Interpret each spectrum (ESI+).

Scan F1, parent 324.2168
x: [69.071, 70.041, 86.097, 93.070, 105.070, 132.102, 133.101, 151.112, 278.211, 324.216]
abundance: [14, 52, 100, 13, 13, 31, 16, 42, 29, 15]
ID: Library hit: JA-L-Ile; C18H29NO4; [M+H]+; C(=O)(CC1CCC(=O)C1CC=CCC)NC(C(=O)O)C(C)CC. A positional isomer or stereoisomer could give the same spectrum. Energy setting: 27.5.
Annotated peaks: 69.071: C5H9+; 86.097: C5H12N+; 93.070: C7H9+; 105.070: C8H9+; 132.102: C6H14NO2+; 133.101: C10H13+; 151.112: C10H15O+; 278.211: C17H28NO2+ loss of CH2O2; 324.216: C18H30NO4+ (precursor)

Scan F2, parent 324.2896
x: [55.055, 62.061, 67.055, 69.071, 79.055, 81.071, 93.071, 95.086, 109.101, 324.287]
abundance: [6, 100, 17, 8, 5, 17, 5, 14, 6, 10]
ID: Lipid NAE 18:2 (C20H37NO2, [M+H]+); chains and positions are not fixed. (p = 0.99). Energy setting: 27.5.
Annotated peaks: 55.055: C4H7+; 62.061: C2H8NO+; 67.055: C5H7+; 69.071: C5H9+; 79.055: C6H7+; 81.071: C6H9+; 93.071: C7H9+; 95.086: C7H11+; 109.101: C8H13+; 324.287: C20H38NO2+ (precursor)

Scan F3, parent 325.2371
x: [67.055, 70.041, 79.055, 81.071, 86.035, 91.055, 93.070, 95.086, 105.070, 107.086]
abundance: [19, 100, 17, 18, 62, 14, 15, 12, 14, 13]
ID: Likely formula C19H32O4 ([M+H]+, ion C19H33O4+). (p = 0.92). Energy setting: 27.5.
Annotated peaks: 67.055: C5H7+; 79.055: C6H7+; 81.071: C6H9+; 91.055: C7H7+; 93.070: C7H9+; 95.086: C7H11+; 105.070: C8H9+; 107.086: C8H11+

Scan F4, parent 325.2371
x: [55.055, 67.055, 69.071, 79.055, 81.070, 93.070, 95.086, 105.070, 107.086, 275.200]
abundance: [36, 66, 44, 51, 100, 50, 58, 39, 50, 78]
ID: Composition C19H33O4+; not identified further. (p = 1.00). Energy setting: 27.5.
Annotated peaks: 55.055: C4H7+; 67.055: C5H7+; 69.071: C5H9+; 79.055: C6H7+; 81.070: C6H9+; 93.070: C7H9+; 95.086: C7H11+; 105.070: C8H9+; 107.086: C8H11+; 275.200: C18H27O2+ loss of CH6O2

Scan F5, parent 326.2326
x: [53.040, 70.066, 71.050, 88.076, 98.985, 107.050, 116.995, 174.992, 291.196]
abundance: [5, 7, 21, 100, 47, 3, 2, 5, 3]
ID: Composition C18H32NO4+; not identified further. (p = 0.99). Energy setting: 27.5.
Annotated peaks: 53.040: C4H5+; 70.066: C4H8N+; 71.050: C4H7O+; 88.076: C4H10NO+

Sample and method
Species named by the depositors: Cucurbita moschata
Mass spectrometer: Q Exactive
Data set: Reference metabolome of Cucurbita moschata, several tissues, redundant spectra removed
